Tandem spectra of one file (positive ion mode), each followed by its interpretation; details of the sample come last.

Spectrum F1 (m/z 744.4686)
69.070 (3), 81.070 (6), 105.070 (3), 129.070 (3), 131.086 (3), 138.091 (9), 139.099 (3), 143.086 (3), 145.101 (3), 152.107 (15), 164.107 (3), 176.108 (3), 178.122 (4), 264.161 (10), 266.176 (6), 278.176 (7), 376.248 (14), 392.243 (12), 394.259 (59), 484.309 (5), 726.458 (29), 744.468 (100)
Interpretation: C42H66NO10+ fits the precursor and fragments; [M+H]+ of C42H65NO10. Structure not assigned. Retention time: 582 s. Energy setting: 32.
Annotated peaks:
- 69.070 = C5H9+
- 81.070 = C6H9+
- 105.070 = C8H9+
- 129.070 = C10H9+
- 131.086 = C10H11+
- 138.091 = C8H12NO+
- 143.086 = C11H11+
- 145.101 = C11H13+
- 152.107 = C9H14NO+
- 164.107 = C10H14NO+
- 176.108 = C11H14NO+
- 178.122 = C11H16NO+
- 264.161 = C15H22NO3+
- 266.176 = C15H24NO3+
- 278.176 = C16H24NO3+
- 376.248 = C22H34NO4+
- 392.243 = C22H34NO5+
- 394.259 = C22H36NO5+
- 726.458 = C42H64NO9+
- 744.468 = C42H66NO10+ precursor

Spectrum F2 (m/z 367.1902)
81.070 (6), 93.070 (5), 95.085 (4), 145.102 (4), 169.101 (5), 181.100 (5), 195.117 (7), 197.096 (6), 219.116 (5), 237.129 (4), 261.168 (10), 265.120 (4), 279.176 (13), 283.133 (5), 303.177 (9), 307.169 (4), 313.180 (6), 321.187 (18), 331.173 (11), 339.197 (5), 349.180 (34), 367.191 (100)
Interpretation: Ion formula C23H27O4+; adduct and structure open. Retention time: 582 s. Energy setting: 32.
Annotated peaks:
- 81.070 = C6H9+
- 93.070 = C7H9+
- 95.085 = C7H11+
- 145.102 = C11H13+
- 169.101 = C13H13+
- 181.100 = C14H13+
- 195.117 = C15H15+
- 197.096 = C14H13O+
- 283.133 = C18H19O3+
- 307.169 = C21H23O2+
- 313.180 = C20H25O3+
- 339.197 = C22H27O3+
- 349.180 = C23H25O3+
- 367.191 = C23H27O4+ precursor

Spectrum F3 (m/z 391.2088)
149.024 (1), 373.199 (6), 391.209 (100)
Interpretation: Ion C20H32NaO6+, likely [M+Na]+ of C20H32O6; structure open. Retention time: 583 s. Energy setting: 32.
Possible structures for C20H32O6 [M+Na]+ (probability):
- 20-hydroxy-PGE2 (LMFA03010014), O=C(O)CCCC=CCC1C(=O)CC(O)C1C=CC(O)CCCCCO: 0.07
- 19(R)-hydroxy Prostaglandin E2, CC(O)CCCC(O)C=CC1C(O)CC(=O)C1CC=CCCCC(=O)O: 0.05
- 15S-hydroperoxy-PGE2, CCCCCC(C=CC1C(O)CC(=O)C1CC=CCCCC(=O)O)OO: 0.04
- something else: 0.84
Annotated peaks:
- 149.024 = C8H5O3+
- 373.199 = C20H30NaO5+
- 391.209 = C20H32NaO6+ precursor

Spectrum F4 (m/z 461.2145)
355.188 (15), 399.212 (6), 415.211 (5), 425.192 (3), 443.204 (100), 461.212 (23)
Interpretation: Ion C23H34NaO8+, likely [M+Na]+ of C23H34O8; structure open. Retention time: 583 s. Energy setting: 32.
Annotated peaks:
- 355.188 = C20H28NaO4+
- 443.204 = C23H32NaO7+
- 461.212 = C23H34NaO8+ precursor

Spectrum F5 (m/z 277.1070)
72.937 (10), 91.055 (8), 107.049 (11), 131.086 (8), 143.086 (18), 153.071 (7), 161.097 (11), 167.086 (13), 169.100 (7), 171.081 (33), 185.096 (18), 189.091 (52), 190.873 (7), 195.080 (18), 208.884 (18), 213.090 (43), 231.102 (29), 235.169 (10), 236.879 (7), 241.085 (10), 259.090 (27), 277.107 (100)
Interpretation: Ion C15H17O5+, likely [M+H]+ of C15H16O5; structure open. Retention time: 584 s. Energy setting: 32.
Annotated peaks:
- 91.055 = C7H7+
- 107.049 = C7H7O+
- 131.086 = C10H11+
- 143.086 = C11H11+
- 153.071 = C12H9+
- 167.086 = C13H11+
- 171.081 = C12H11O+
- 185.096 = C13H13O+
- 189.091 = C12H13O2+
- 195.080 = C14H11O+
- 231.102 = C14H15O3+
- 277.107 = C15H17O5+ precursor

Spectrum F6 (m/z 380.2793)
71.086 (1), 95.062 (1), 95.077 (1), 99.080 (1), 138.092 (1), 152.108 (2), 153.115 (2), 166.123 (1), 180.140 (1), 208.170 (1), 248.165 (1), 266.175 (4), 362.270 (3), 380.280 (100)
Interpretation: Ion formula C22H38NO4+; adduct and structure open. Retention time: 585 s. Energy setting: 32.
Annotated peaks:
- 71.086 = C5H11+
- 99.080 = C6H11O+
- 138.092 = C8H12NO+
- 152.108 = C9H14NO+
- 166.123 = C10H16NO+
- 208.170 = C13H22NO+
- 248.165 = C15H22NO2+
- 266.175 = C15H24NO3+
- 362.270 = C22H36NO3+
- 380.280 = C22H38NO4+ precursor

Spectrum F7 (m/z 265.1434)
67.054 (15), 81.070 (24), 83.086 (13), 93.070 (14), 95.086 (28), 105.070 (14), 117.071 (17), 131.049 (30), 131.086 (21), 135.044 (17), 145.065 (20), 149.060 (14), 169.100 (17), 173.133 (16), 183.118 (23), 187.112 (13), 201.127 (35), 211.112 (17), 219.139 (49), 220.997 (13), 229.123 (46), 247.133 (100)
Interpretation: Ion formula C15H21O4+; adduct and structure open. Retention time: 585 s. Energy setting: 32.
Annotated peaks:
- 67.054 = C5H7+
- 81.070 = C6H9+
- 83.086 = C6H11+
- 93.070 = C7H9+
- 95.086 = C7H11+
- 105.070 = C8H9+
- 117.071 = C9H9+
- 131.049 = C9H7O+
- 131.086 = C10H11+
- 135.044 = C8H7O2+
- 145.065 = C10H9O+
- 149.060 = C9H9O2+
- 173.133 = C13H17+
- 183.118 = C14H15+
- 187.112 = C13H15O+
- 201.127 = C14H17O+
- 211.112 = C15H15O+
- 219.139 = C14H19O2+
- 229.123 = C15H17O2+
- 247.133 = C15H19O3+

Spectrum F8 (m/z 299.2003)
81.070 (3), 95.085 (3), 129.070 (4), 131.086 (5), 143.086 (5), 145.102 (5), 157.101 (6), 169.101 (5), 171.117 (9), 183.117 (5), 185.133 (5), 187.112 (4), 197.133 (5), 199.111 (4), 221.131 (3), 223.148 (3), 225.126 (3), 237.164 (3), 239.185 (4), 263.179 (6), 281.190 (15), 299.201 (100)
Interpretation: Ion formula C20H27O2+; adduct and structure open. Retention time: 586 s. Energy setting: 32.
Annotated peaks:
- 81.070 = C6H9+
- 95.085 = C7H11+
- 129.070 = C10H9+
- 131.086 = C10H11+
- 143.086 = C11H11+
- 145.102 = C11H13+
- 157.101 = C12H13+
- 169.101 = C13H13+
- 171.117 = C13H15+
- 183.117 = C14H15+
- 185.133 = C14H17+
- 187.112 = C13H15O+
- 197.133 = C15H17+
- 199.111 = C14H15O+
- 223.148 = C17H19+
- 237.164 = C18H21+
- 263.179 = C20H23+
- 281.190 = C20H25O+
- 299.201 = C20H27O2+ precursor

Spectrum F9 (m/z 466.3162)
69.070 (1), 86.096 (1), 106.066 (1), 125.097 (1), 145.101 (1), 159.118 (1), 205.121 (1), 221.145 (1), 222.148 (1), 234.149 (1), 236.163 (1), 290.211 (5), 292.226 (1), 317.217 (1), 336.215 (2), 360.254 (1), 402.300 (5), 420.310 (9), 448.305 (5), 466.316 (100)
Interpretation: Ion formula C26H44NO6+; adduct and structure open. Retention time: 587 s. Energy setting: 32.
Annotated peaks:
- 69.070 = C5H9+
- 86.096 = C5H12N+
- 106.066 = C7H8N+
- 125.097 = C8H13O+
- 145.101 = C11H13+
- 234.149 = C14H20NO2+
- 290.211 = C18H28NO2+
- 360.254 = C22H34NO3+
- 402.300 = C25H40NO3+
- 420.310 = C25H42NO4+
- 448.305 = C26H42NO5+
- 466.316 = C26H44NO6+ precursor

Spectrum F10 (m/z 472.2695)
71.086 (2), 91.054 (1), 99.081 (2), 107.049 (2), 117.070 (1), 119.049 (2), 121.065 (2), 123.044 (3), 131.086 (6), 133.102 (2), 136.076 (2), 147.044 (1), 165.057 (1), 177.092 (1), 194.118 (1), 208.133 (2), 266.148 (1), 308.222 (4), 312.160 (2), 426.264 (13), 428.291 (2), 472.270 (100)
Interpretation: Ion formula C27H38NO6+; adduct and structure open. Likely class: Carboxylic acids and derivatives. Retention time: 590 s. Energy setting: 32.
Annotated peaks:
- 71.086 = C5H11+
- 91.054 = C7H7+
- 99.081 = C6H11O+
- 107.049 = C7H7O+
- 117.070 = C9H9+
- 119.049 = C8H7O+
- 121.065 = C8H9O+
- 123.044 = C7H7O2+
- 131.086 = C10H11+
- 133.102 = C10H13+
- 136.076 = C8H10NO+
- 147.044 = C9H7O2+
- 177.092 = C11H13O2+
- 194.118 = C11H16NO2+
- 208.133 = C12H18NO2+
- 308.222 = C18H30NO3+
- 312.160 = C19H22NO3+
- 426.264 = C26H36NO4+
- 472.270 = C27H38NO6+ precursor

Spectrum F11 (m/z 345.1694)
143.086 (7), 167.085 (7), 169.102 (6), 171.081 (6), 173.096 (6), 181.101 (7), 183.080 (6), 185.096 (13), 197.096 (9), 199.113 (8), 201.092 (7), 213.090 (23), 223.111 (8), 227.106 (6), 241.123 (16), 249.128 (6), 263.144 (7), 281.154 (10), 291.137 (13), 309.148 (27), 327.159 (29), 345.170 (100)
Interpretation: Ion formula C20H25O5+; adduct and structure open. Retention time: 592 s. Energy setting: 32.
Annotated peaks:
- 143.086 = C11H11+
- 167.085 = C13H11+
- 169.102 = C13H13+
- 171.081 = C12H11O+
- 173.096 = C12H13O+
- 181.101 = C14H13+
- 183.080 = C13H11O+
- 185.096 = C13H13O+
- 197.096 = C14H13O+
- 199.113 = C14H15O+
- 201.092 = C13H13O2+
- 223.111 = C16H15O+
- 227.106 = C15H15O2+
- 241.123 = C16H17O2+
- 249.128 = C18H17O+
- 263.144 = C19H19O+
- 281.154 = C19H21O2+
- 309.148 = C20H21O3+
- 327.159 = C20H23O4+
- 345.170 = C20H25O5+ precursor

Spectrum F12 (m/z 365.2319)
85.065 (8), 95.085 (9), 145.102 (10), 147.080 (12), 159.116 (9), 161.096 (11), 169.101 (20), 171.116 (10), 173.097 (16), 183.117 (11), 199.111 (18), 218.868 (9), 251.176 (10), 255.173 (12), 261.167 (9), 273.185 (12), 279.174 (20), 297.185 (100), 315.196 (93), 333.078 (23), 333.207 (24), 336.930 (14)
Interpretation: Ion formula C21H33O5+; adduct and structure open. Retention time: 595 s. Energy setting: 32.
Annotated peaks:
- 85.065 = C5H9O+
- 95.085 = C7H11+
- 145.102 = C11H13+
- 147.080 = C10H11O+
- 161.096 = C11H13O+
- 169.101 = C13H13+
- 173.097 = C12H13O+
- 183.117 = C14H15+
- 199.111 = C14H15O+
- 273.185 = C18H25O2+
- 279.174 = C20H23O+
- 297.185 = C20H25O2+
- 315.196 = C20H27O3+
- 333.207 = C20H29O4+

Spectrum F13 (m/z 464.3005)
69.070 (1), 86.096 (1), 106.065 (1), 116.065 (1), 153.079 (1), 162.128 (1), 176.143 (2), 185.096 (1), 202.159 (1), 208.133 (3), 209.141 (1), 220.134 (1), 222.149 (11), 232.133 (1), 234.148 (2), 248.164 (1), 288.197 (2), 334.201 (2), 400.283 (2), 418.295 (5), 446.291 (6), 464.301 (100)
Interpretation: Ion formula C26H42NO6+; adduct and structure open. Retention time: 596 s. Energy setting: 32.
Annotated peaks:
- 69.070 = C5H9+
- 86.096 = C5H12N+
- 106.065 = C7H8N+
- 153.079 = C8H11NO2+•
- 162.128 = C11H16N+
- 176.143 = C12H18N+
- 185.096 = C13H13O+
- 202.159 = C14H20N+
- 208.133 = C12H18NO2+
- 209.141 = C12H19NO2+•
- 220.134 = C13H18NO2+
- 222.149 = C13H20NO2+
- 232.133 = C14H18NO2+
- 234.148 = C14H20NO2+
- 248.164 = C15H22NO2+
- 288.197 = C18H26NO2+
- 334.201 = C19H28NO4+
- 418.295 = C25H40NO4+
- 446.291 = C26H40NO5+
- 464.301 = C26H42NO6+ precursor

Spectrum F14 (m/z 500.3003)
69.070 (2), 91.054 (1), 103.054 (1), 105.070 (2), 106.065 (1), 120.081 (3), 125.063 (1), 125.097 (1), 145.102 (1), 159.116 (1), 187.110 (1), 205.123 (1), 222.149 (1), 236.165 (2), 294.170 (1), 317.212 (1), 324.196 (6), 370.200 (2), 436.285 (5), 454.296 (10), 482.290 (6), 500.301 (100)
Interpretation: Ion C29H42NO6+, likely [M+H]+ of C29H41NO6; structure open. Retention time: 596 s. Energy setting: 32.
Annotated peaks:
- 69.070 = C5H9+
- 91.054 = C7H7+
- 103.054 = C8H7+
- 105.070 = C8H9+
- 106.065 = C7H8N+
- 120.081 = C8H10N+
- 145.102 = C11H13+
- 159.116 = C12H15+
- 205.123 = C13H17O2+
- 222.149 = C13H20NO2+
- 236.165 = C14H22NO2+
- 294.170 = C16H24NO4+
- 317.212 = C20H29O3+
- 324.196 = C21H26NO2+
- 436.285 = C28H38NO3+
- 454.296 = C28H40NO4+
- 482.290 = C29H40NO5+
- 500.301 = C29H42NO6+ precursor

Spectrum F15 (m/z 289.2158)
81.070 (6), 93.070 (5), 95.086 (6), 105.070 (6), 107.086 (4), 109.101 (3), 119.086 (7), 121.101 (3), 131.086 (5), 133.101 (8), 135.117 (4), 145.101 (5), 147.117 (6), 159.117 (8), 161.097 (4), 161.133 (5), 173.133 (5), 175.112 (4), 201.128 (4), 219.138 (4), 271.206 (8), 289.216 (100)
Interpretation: Ion formula C19H29O2+; adduct and structure open. Retention time: 596 s. Energy setting: 32.
Annotated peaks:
- 81.070 = C6H9+
- 93.070 = C7H9+
- 95.086 = C7H11+
- 105.070 = C8H9+
- 107.086 = C8H11+
- 109.101 = C8H13+
- 119.086 = C9H11+
- 121.101 = C9H13+
- 131.086 = C10H11+
- 133.101 = C10H13+
- 135.117 = C10H15+
- 145.101 = C11H13+
- 147.117 = C11H15+
- 159.117 = C12H15+
- 161.097 = C11H13O+
- 161.133 = C12H17+
- 173.133 = C13H17+
- 175.112 = C12H15O+
- 201.128 = C14H17O+
- 219.138 = C14H19O2+
- 271.206 = C19H27O+
- 289.216 = C19H29O2+ precursor

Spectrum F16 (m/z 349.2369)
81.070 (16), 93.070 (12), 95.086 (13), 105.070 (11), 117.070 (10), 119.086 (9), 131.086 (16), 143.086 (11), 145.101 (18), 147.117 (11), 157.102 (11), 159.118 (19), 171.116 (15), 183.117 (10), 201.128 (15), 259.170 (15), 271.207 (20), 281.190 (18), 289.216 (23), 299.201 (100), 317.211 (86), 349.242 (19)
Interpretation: Ion formula C21H33O4+; adduct and structure open. Retention time: 596 s. Energy setting: 32.
Annotated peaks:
- 81.070 = C6H9+
- 93.070 = C7H9+
- 95.086 = C7H11+
- 105.070 = C8H9+
- 117.070 = C9H9+
- 119.086 = C9H11+
- 131.086 = C10H11+
- 143.086 = C11H11+
- 145.101 = C11H13+
- 147.117 = C11H15+
- 157.102 = C12H13+
- 159.118 = C12H15+
- 171.116 = C13H15+
- 183.117 = C14H15+
- 201.128 = C14H17O+
- 259.170 = C17H23O2+
- 281.190 = C20H25O+
- 289.216 = C19H29O2+
- 299.201 = C20H27O2+
- 317.211 = C20H29O3+

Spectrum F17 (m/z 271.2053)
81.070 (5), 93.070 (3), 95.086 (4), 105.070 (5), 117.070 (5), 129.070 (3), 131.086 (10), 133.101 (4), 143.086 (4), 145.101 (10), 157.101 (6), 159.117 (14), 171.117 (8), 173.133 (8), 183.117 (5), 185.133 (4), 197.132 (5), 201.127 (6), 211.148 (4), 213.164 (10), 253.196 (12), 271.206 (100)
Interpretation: Ion formula C19H27O+; adduct and structure open. Likely class: Steroids and steroid derivatives. Retention time: 596 s. Energy setting: 32.
Annotated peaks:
- 81.070 = C6H9+
- 93.070 = C7H9+
- 95.086 = C7H11+
- 105.070 = C8H9+
- 117.070 = C9H9+
- 129.070 = C10H9+
- 131.086 = C10H11+
- 133.101 = C10H13+
- 143.086 = C11H11+
- 145.101 = C11H13+
- 157.101 = C12H13+
- 159.117 = C12H15+
- 171.117 = C13H15+
- 173.133 = C13H17+
- 183.117 = C14H15+
- 185.133 = C14H17+
- 197.132 = C15H17+
- 201.127 = C14H17O+
- 211.148 = C16H19+
- 213.164 = C16H21+
- 253.196 = C19H25+
- 271.206 = C19H27O+ precursor

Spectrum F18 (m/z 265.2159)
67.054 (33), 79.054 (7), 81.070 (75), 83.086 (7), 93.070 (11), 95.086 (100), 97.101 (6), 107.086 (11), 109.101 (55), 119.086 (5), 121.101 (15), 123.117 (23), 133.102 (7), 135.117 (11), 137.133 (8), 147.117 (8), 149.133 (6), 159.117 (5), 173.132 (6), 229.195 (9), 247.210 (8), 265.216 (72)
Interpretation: Ion formula C17H29O2+; adduct and structure open. Retention time: 596 s. Energy setting: 32.
Annotated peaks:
- 67.054 = C5H7+
- 79.054 = C6H7+
- 81.070 = C6H9+
- 83.086 = C6H11+
- 93.070 = C7H9+
- 95.086 = C7H11+
- 97.101 = C7H13+
- 107.086 = C8H11+
- 109.101 = C8H13+
- 119.086 = C9H11+
- 121.101 = C9H13+
- 123.117 = C9H15+
- 133.102 = C10H13+
- 135.117 = C10H15+
- 137.133 = C10H17+
- 147.117 = C11H15+
- 149.133 = C11H17+
- 229.195 = C17H25+
- 265.216 = C17H29O2+ precursor

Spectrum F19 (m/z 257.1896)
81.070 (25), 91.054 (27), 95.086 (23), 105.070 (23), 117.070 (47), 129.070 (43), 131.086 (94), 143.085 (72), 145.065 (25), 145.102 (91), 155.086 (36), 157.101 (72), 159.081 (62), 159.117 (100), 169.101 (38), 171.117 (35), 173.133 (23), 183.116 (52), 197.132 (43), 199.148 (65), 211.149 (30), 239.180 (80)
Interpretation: Ion formula C18H25O+; adduct and structure open. Retention time: 596 s. Energy setting: 32.
Annotated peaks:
- 81.070 = C6H9+
- 91.054 = C7H7+
- 95.086 = C7H11+
- 105.070 = C8H9+
- 117.070 = C9H9+
- 129.070 = C10H9+
- 131.086 = C10H11+
- 143.085 = C11H11+
- 145.065 = C10H9O+
- 145.102 = C11H13+
- 155.086 = C12H11+
- 157.101 = C12H13+
- 159.081 = C11H11O+
- 159.117 = C12H15+
- 169.101 = C13H13+
- 171.117 = C13H15+
- 173.133 = C13H17+
- 183.116 = C14H15+
- 197.132 = C15H17+
- 199.148 = C15H19+
- 211.149 = C16H19+
- 239.180 = C18H23+

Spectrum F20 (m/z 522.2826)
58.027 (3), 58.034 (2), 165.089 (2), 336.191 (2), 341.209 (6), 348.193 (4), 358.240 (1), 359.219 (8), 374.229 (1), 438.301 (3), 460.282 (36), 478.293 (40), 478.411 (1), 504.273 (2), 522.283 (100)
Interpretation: Ion C29H41NNaO6+, likely [M+Na]+ of C29H41NO6; structure open. Retention time: 596 s. Energy setting: 32.
Annotated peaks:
- 165.089 = C8H14NaO2+
- 341.209 = C20H30NaO3+
- 348.193 = C21H27NNaO2+
- 359.219 = C20H32NaO4+
- 438.301 = C28H40NO3+
- 460.282 = C28H39NNaO3+
- 478.293 = C28H41NNaO4+
- 504.273 = C29H39NNaO5+
- 522.283 = C29H41NNaO6+ precursor

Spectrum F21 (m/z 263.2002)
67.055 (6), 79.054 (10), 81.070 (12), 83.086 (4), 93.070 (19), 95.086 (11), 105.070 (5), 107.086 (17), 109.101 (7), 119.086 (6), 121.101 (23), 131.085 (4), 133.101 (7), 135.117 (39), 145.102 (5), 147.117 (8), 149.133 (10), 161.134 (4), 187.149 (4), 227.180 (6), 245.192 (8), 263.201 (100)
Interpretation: Ion formula C17H27O2+; adduct and structure open. Retention time: 597 s. Energy setting: 32.
Annotated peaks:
- 67.055 = C5H7+
- 79.054 = C6H7+
- 81.070 = C6H9+
- 83.086 = C6H11+
- 93.070 = C7H9+
- 95.086 = C7H11+
- 105.070 = C8H9+
- 107.086 = C8H11+
- 109.101 = C8H13+
- 119.086 = C9H11+
- 121.101 = C9H13+
- 131.085 = C10H11+
- 133.101 = C10H13+
- 135.117 = C10H15+
- 145.102 = C11H13+
- 147.117 = C11H15+
- 149.133 = C11H17+
- 187.149 = C14H19+
- 227.180 = C17H23+
- 263.201 = C17H27O2+ precursor

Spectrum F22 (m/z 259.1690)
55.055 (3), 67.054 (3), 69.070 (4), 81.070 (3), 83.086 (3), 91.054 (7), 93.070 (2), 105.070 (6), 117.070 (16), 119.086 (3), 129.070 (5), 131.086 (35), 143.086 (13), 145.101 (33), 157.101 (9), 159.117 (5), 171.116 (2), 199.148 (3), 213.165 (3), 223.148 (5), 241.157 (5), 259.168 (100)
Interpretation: Ion formula C17H23O2+; adduct and structure open. Retention time: 597 s. Energy setting: 32.
Annotated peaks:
- 55.055 = C4H7+
- 67.054 = C5H7+
- 69.070 = C5H9+
- 81.070 = C6H9+
- 83.086 = C6H11+
- 91.054 = C7H7+
- 93.070 = C7H9+
- 105.070 = C8H9+
- 117.070 = C9H9+
- 119.086 = C9H11+
- 129.070 = C10H9+
- 131.086 = C10H11+
- 143.086 = C11H11+
- 145.101 = C11H13+
- 157.101 = C12H13+
- 159.117 = C12H15+
- 171.116 = C13H15+
- 199.148 = C15H19+
- 213.165 = C16H21+
- 223.148 = C17H19+
- 259.168 = C17H23O2+ precursor

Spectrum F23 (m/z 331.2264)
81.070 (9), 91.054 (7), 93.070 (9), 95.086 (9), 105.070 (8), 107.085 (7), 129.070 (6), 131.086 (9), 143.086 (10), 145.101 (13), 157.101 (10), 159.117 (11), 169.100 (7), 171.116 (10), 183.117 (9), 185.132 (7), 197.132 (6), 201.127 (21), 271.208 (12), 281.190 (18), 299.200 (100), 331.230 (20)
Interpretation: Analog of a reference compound (CCCCC=CC=CC1=C(C=CCCCCC(=O)O)CCC1=O); mass difference +14.0157, +CH2. Ion C21H31O3+, neutral C21H30O3. Reads as one more CH2 (methylated form or homolog). The link is tentative. Retention time: 597 s. Energy setting: 32.
Annotated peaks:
- 81.070 = C6H9+
- 91.054 = C7H7+
- 93.070 = C7H9+
- 95.086 = C7H11+
- 105.070 = C8H9+
- 107.085 = C8H11+
- 129.070 = C10H9+
- 131.086 = C10H11+
- 143.086 = C11H11+
- 145.101 = C11H13+
- 157.101 = C12H13+
- 159.117 = C12H15+
- 169.100 = C13H13+
- 171.116 = C13H15+
- 183.117 = C14H15+
- 185.132 = C14H17+
- 197.132 = C15H17+
- 201.127 = C14H17O+
- 281.190 = C20H25O+
- 299.200 = C20H27O2+
- 331.230 = C21H31O3+ precursor

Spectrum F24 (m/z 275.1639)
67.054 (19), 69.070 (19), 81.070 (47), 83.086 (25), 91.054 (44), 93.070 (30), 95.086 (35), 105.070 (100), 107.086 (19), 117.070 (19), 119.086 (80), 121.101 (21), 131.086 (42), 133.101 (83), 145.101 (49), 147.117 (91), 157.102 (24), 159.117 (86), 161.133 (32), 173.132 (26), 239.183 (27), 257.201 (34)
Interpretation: Ion formula C17H23O3+; adduct and structure open. Retention time: 597 s. Energy setting: 32.
Annotated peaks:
- 67.054 = C5H7+
- 69.070 = C5H9+
- 81.070 = C6H9+
- 83.086 = C6H11+
- 91.054 = C7H7+
- 93.070 = C7H9+
- 95.086 = C7H11+
- 105.070 = C8H9+
- 107.086 = C8H11+
- 117.070 = C9H9+
- 119.086 = C9H11+
- 121.101 = C9H13+
- 131.086 = C10H11+
- 133.101 = C10H13+
- 145.101 = C11H13+
- 147.117 = C11H15+
- 157.102 = C12H13+
- 159.117 = C12H15+
- 161.133 = C12H17+
- 173.132 = C13H17+

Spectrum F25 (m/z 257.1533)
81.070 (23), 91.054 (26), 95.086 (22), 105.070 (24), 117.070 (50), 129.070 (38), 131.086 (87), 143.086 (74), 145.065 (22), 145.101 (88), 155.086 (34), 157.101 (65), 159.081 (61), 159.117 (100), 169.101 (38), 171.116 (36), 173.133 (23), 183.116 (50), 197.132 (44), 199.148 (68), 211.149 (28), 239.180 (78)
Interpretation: Ion formula C17H21O2+; adduct and structure open. Retention time: 597 s. Energy setting: 32.
Annotated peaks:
- 81.070 = C6H9+
- 91.054 = C7H7+
- 95.086 = C7H11+
- 105.070 = C8H9+
- 117.070 = C9H9+
- 129.070 = C10H9+
- 131.086 = C10H11+
- 143.086 = C11H11+
- 145.065 = C10H9O+
- 145.101 = C11H13+
- 155.086 = C12H11+
- 157.101 = C12H13+
- 159.081 = C11H11O+
- 159.117 = C12H15+
- 169.101 = C13H13+
- 171.116 = C13H15+
- 173.133 = C13H17+
- 183.116 = C14H15+
- 197.132 = C15H17+
- 199.148 = C15H19+
- 211.149 = C16H19+

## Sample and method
Organism or sample type: Homo sapiens
Mass spectrometer: Thermo Q Exactive HF-X Orbitrap
Study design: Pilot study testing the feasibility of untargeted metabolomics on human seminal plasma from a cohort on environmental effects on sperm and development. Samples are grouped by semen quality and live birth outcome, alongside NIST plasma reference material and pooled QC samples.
Material: seminal plasma
Birth outcome: Not-live birth
Clinical group: low semen quality
Sample metadata: chromatography: Reversed phase; Acquity UPLC HSS T3 C18 (100 x 2.1mm, 1.8um); seminal quality: LSQ
Data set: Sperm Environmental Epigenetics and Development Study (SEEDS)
